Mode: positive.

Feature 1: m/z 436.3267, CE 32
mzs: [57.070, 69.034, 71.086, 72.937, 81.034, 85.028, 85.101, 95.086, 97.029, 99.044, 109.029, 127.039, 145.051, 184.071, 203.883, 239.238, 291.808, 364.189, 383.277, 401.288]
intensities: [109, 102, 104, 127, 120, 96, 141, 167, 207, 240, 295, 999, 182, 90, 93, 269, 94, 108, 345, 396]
label: ["C4H9+", "C4H5O+", "C5H11+", null, "C5H5O+", "C4H5O2+", "C6H13+", "C7H11+", "C5H5O2+", "C5H7O2+", "C6H5O2+", "C6H7O3+", null, null, null, "C16H31O+", null, null, null, null]
Ion C22H46NO7+, likely [M+NH4]+ of C22H42O7; structure open. Observed at 15.9 min.
Structure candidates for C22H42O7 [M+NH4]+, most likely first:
- 8% CCCCCCCCCCCCCCCC(=O)OCC1OC(O)C(O)C(O)C1O
- 3% CCCCCCCCCCCCCCCC(=O)OC1C(O)C(O)C(O)C(O)C1O
- 89% something else

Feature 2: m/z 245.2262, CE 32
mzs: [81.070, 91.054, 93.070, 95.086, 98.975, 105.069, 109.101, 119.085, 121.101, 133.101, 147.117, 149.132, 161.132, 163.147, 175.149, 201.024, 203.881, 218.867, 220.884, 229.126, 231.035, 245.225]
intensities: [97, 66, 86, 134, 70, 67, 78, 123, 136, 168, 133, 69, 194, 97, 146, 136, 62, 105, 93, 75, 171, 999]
label: ["C6H9+", "C7H7+", "C7H9+", "C7H11+", null, "C8H9+", "C8H13+", "C9H11+", "C9H13+", "C10H13+", "C11H15+", "C11H17+", "C12H17+", "C12H19+", "C13H19+", null, null, null, null, null, null, "C18H29+ (precursor)"]
Composition C18H29+; not identified further. Observed at 15.9 min.

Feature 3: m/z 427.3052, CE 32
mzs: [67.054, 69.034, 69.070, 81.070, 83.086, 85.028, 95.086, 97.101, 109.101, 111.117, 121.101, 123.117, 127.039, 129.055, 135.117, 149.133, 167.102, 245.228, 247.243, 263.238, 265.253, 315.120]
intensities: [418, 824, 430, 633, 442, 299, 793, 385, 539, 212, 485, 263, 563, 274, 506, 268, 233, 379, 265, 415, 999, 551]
label: ["C5H7+", "C4H5O+", "C5H9+", "C6H9+", "C6H11+", "C4H5O2+", "C7H11+", "C7H13+", "C8H13+", "C8H15+", "C9H13+", "C9H15+", "C6H7O3+", "C6H9O3+", "C10H15+", "C11H17+", null, "C18H29+", "C18H31+", "C18H31O+", "C18H33O+", null]
Composition C24H43O6+; not identified further. Observed at 15.9 min.

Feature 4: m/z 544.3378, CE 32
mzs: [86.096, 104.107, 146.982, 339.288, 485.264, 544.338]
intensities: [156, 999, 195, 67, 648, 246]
label: ["C5H12N+", "C5H14NO+", "C2H5NaO4P+", "C21H39O3+", "C23H43NaO7P+", "C26H52NNaO7P+ (precursor)"]
LPC 18:1, C26H52NO7P, [M+Na]+ (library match). Class: lysophosphatidylcholine. Observed at 15.9 min.

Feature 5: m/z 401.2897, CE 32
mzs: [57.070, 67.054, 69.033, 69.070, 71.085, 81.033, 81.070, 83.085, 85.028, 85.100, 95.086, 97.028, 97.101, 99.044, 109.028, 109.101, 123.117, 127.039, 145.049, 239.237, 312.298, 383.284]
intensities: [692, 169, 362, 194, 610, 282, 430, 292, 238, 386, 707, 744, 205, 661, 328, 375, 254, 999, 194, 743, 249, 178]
label: ["C4H9+", "C5H7+", "C4H5O+", "C5H9+", "C5H11+", "C5H5O+", "C6H9+", "C6H11+", "C4H5O2+", "C6H13+", "C7H11+", "C5H5O2+", "C7H13+", "C5H7O2+", "C6H5O2+", "C8H13+", "C9H15+", "C6H7O3+", "C6H9O4+", "C16H31O+", null, null]
Composition C22H41O6+; not identified further. Observed at 15.9 min.

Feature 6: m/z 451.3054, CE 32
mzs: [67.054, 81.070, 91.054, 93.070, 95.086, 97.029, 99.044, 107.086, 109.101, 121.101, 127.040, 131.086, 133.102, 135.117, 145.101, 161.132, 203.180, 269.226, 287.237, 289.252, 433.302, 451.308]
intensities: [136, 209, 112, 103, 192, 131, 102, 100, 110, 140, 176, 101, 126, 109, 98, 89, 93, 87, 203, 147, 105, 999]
label: ["C5H7+", "C6H9+", "C7H7+", "C7H9+", "C7H11+", "C5H5O2+", "C5H7O2+", "C8H11+", "C8H13+", "C9H13+", "C6H7O3+", "C10H11+", "C10H13+", "C10H15+", "C11H13+", "C12H17+", "C15H23+", "C20H29+", "C20H31O+", "C20H33O+", null, "C26H43O6+ (precursor)"]
Composition C26H43O6+; not identified further. Observed at 15.9 min.

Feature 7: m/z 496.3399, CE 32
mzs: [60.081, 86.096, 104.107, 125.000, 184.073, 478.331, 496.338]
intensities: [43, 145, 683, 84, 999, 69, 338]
label: ["C3H10N+", "C5H12N+", "C5H14NO+", "C2H6O4P+", "C5H15NO4P+", "C24H49NO6P+", "C24H51NO7P+ (precursor)"]
Fragments are those of a lysophosphatidylcholine. Mass fits LPC 16:0, C24H50NO7P, as [M+H]+. Observed at 15.9 min.

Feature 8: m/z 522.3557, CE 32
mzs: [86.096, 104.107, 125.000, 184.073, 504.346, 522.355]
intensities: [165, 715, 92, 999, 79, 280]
label: ["C5H12N+", "C5H14NO+", "C2H6O4P+", "C5H15NO4P+", "C26H51NO6P+", "C26H53NO7P+ (precursor)"]
Lipid: LPC 18:1 (C26H52NO7P, [M+H]+). The chain is known only by its carbons and double bonds. Observed at 16.0 min.

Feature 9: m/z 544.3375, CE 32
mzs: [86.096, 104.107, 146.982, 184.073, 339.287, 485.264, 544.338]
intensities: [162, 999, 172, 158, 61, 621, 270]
label: ["C5H12N+", "C5H14NO+", "C2H5NaO4P+", null, "C19H40NaO3+", "C23H43NaO7P+", "C26H52NNaO7P+ (precursor)"]
C26H52NO7P, seen as [M+Na]+: LPC 18:1. Double-bond position and branching are not determined. Class: lysophosphatidylcholine. Observed at 16.0 min.

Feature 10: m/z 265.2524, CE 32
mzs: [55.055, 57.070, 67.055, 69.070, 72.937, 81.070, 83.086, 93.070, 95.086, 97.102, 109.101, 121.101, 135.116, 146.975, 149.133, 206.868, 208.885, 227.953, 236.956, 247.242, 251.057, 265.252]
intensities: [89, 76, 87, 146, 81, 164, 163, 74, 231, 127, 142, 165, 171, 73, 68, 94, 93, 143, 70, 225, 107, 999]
label: ["C4H7+", "C4H9+", "C5H7+", "C5H9+", null, "C6H9+", "C6H11+", "C7H9+", "C7H11+", "C7H13+", "C8H13+", "C9H13+", "C10H15+", null, "C11H17+", null, null, null, null, "C18H31+", null, "C18H33O+ (precursor)"]
Composition C18H33O+; not identified further. Observed at 16.0 min.

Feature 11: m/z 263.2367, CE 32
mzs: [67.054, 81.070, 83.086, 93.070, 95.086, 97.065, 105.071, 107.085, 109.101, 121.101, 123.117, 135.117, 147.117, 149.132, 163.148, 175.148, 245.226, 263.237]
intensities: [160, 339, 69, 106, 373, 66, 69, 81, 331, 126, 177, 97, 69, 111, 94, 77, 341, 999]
label: ["C5H7+", "C6H9+", "C6H11+", "C7H9+", "C7H11+", "C6H9O+", null, "C8H11+", "C8H13+", "C9H13+", "C9H15+", "C10H15+", "C11H15+", "C11H17+", "C12H19+", "C13H19+", "C18H29+", "C18H31O+ (precursor)"]
Composition C18H31O+; not identified further. Likely class: Fatty Acyls. Observed at 16.0 min.

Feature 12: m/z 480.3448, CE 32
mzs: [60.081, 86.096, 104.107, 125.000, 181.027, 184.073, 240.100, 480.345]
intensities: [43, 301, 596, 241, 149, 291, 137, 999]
label: ["C3H10N+", "C5H12N+", "C5H14NO+", "C2H6O4P+", "C5H10O5P+", "C5H15NO4P+", "C8H19NO5P+", "C24H51NO6P+ (precursor)"]
Ion C24H51NO6P+, likely [M+H]+ of C24H50NO6P; structure open. Likely class: Glycerophospholipids. Observed at 16.0 min.

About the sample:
Species: Homo sapiens
Mass spectrometer: Thermo Q Exactive HF-X Orbitrap
Material: NIST SRM 1950 blood plasma
Run type: standard
Sample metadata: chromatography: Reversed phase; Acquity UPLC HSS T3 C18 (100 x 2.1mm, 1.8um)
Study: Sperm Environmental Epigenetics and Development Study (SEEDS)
